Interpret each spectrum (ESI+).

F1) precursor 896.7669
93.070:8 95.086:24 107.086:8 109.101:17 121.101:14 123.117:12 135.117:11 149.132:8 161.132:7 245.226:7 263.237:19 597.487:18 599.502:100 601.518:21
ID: [M+NH4]+ of TG 54:6, C57H98O6 (rule-based lipid annotation). tR 68.9 min.
Peaks: 93.070 = C7H9+; 95.086 = C7H11+; 107.086 = C8H11+; 109.101 = C8H13+; 121.101 = C9H13+; 123.117 = C9H15+; 135.117 = C10H15+; 149.132 = C11H17+; 161.132 = C12H17+; 245.226 = C18H29+; 263.237 = C18H31O+; 597.487 = C39H65O4+; 599.502 = C39H67O4+; 601.518 = C39H69O4+

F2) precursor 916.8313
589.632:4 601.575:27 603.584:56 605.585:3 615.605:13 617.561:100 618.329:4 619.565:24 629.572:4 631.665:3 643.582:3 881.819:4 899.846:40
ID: Composition C58H110NO6+; not identified further. tR 71.5 min.
Peaks: 601.575 = C37H77O5+; 615.605 = C42H79O2+

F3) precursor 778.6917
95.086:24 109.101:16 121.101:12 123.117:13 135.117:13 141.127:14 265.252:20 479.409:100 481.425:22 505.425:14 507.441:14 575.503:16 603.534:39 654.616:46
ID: [M+NH4]+ of TG 45:2, C48H88O6 (rule-based lipid annotation). tR 67.7 min.
Peaks: 95.086 = C7H11+; 109.101 = C8H13+; 121.101 = C9H13+; 123.117 = C9H15+; 135.117 = C10H15+; 141.127 = C9H17O+; 265.252 = C18H33O+; 479.409 = C30H55O4+; 481.425 = C30H57O4+; 505.425 = C32H57O4+; 507.441 = C32H59O4+; 575.503 = C37H67O4+; 603.534 = C39H71O4+

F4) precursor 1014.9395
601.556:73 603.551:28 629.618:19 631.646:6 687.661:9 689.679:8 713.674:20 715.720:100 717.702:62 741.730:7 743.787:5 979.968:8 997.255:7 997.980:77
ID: Composition C65H124NO6+; not identified further. tR 73.6 min.
Peaks: 601.556 = C40H73O3+; 689.679 = C46H89O3+; 741.730 = C47H97O5+

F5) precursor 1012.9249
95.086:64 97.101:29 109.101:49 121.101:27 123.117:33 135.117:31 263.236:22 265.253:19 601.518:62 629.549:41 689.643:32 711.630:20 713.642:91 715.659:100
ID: Level 3: TG 62:4 | C65H118O6 | [M+NH4]+. tR 73.1 min.
Peaks: 95.086 = C7H11+; 97.101 = C7H13+; 109.101 = C8H13+; 121.101 = C9H13+; 123.117 = C9H15+; 135.117 = C10H15+; 263.236 = C18H31O+; 265.253 = C18H33O+; 601.518 = C39H69O4+; 629.549 = C41H73O4+; 689.643 = C45H85O4+; 711.630 = C47H83O4+; 713.642 = C47H85O4+; 715.659 = C47H87O4+

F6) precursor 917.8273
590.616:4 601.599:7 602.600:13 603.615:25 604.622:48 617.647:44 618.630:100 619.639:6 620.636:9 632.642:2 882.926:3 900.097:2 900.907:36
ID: Composition C57H109N2O6+; not identified further. Another ion of the same compound would help confirm this. tR 71.2 min.
Peaks: 619.639 = C42H83O2+

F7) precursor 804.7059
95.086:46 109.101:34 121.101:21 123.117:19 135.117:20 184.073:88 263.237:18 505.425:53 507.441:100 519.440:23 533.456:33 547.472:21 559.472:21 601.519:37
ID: Level 3: TG 47:3 | C50H90O6 | [M+NH4]+. tR 67.9 min.
Peaks: 95.086 = C7H11+; 109.101 = C8H13+; 121.101 = C9H13+; 123.117 = C9H15+; 135.117 = C10H15+; 263.237 = C18H31O+; 505.425 = C32H57O4+; 507.441 = C32H59O4+; 519.440 = C33H59O4+; 533.456 = C34H61O4+; 547.472 = C35H63O4+; 559.472 = C36H63O4+; 601.519 = C39H69O4+

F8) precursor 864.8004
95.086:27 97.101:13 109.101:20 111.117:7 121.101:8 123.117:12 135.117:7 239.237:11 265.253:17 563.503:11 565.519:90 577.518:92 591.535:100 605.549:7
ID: Level 3: TG 51:1 | C54H102O6 | [M+NH4]+. tR 71.1 min.
Peaks: 95.086 = C7H11+; 97.101 = C7H13+; 109.101 = C8H13+; 111.117 = C8H15+; 121.101 = C9H13+; 123.117 = C9H15+; 135.117 = C10H15+; 239.237 = C16H31O+; 265.253 = C18H33O+; 563.503 = C36H67O4+; 565.519 = C36H69O4+; 577.518 = C37H69O4+; 591.535 = C38H71O4+; 605.549 = C39H73O4+

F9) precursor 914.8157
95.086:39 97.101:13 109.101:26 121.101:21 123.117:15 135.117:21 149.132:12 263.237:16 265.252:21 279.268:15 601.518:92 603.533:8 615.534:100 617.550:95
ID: [M+NH4]+ of TG 55:4, C58H104O6 (rule-based lipid annotation). Sum composition; the individual chains are not resolved. tR 70.6 min.
Peaks: 95.086 = C7H11+; 97.101 = C7H13+; 109.101 = C8H13+; 121.101 = C9H13+; 123.117 = C9H15+; 135.117 = C10H15+; 149.132 = C11H17+; 263.237 = C18H31O+; 265.252 = C18H33O+; 279.268 = C19H35O+; 601.518 = C39H69O4+; 603.533 = C39H71O4+; 615.534 = C40H71O4+; 617.550 = C40H73O4+

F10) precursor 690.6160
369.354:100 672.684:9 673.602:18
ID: [M+NH4]+ of CE 20:4, C47H76O2 (rule-based lipid annotation). tR 71.5 min.

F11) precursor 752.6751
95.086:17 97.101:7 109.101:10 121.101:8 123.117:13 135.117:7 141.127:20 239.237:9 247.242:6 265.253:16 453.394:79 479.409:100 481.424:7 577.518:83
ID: Level 3: TG 43:1 | C46H86O6 | [M+NH4]+. tR 67.6 min.
Peaks: 95.086 = C7H11+; 97.101 = C7H13+; 109.101 = C8H13+; 121.101 = C9H13+; 123.117 = C9H15+; 135.117 = C10H15+; 141.127 = C9H17O+; 239.237 = C16H31O+; 247.242 = C18H31+; 265.253 = C18H33O+; 453.394 = C28H53O4+; 479.409 = C30H55O4+; 481.424 = C30H57O4+; 577.518 = C37H69O4+

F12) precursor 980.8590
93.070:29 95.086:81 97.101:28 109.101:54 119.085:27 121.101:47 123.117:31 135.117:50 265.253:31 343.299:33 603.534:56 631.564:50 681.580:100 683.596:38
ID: Lipid: TG 60:6 (C63H110O6, [M+NH4]+). tR 71.4 min.
Peaks: 93.070 = C7H9+; 95.086 = C7H11+; 97.101 = C7H13+; 109.101 = C8H13+; 119.085 = C9H11+; 121.101 = C9H13+; 123.117 = C9H15+; 135.117 = C10H15+; 265.253 = C18H33O+; 343.299 = C24H39O+; 603.534 = C39H71O4+; 631.564 = C41H75O4+; 681.580 = C45H77O4+; 683.596 = C45H79O4+

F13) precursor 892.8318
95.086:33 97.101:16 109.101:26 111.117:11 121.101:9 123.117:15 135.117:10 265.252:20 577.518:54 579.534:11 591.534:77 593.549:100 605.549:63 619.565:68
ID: Lipid: TG 53:1 (C56H106O6, [M+NH4]+). tR 72.1 min.
Peaks: 95.086 = C7H11+; 97.101 = C7H13+; 109.101 = C8H13+; 111.117 = C8H15+; 121.101 = C9H13+; 123.117 = C9H15+; 135.117 = C10H15+; 265.252 = C18H33O+; 577.518 = C37H69O4+; 579.534 = C37H71O4+; 591.534 = C38H71O4+; 593.549 = C38H73O4+; 605.549 = C39H73O4+; 619.565 = C40H75O4+

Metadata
Organism or sample type: Mus musculus
Mass spectrometer: LTQ Orbitrap Velos
Study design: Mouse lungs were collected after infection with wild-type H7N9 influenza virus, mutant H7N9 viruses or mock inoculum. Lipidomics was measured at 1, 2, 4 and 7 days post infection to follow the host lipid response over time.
This injection: material: lung; method: lipidomics LC-MS/MS positive mode, LTQ Orbitrap Velos; time: 2 days
Title: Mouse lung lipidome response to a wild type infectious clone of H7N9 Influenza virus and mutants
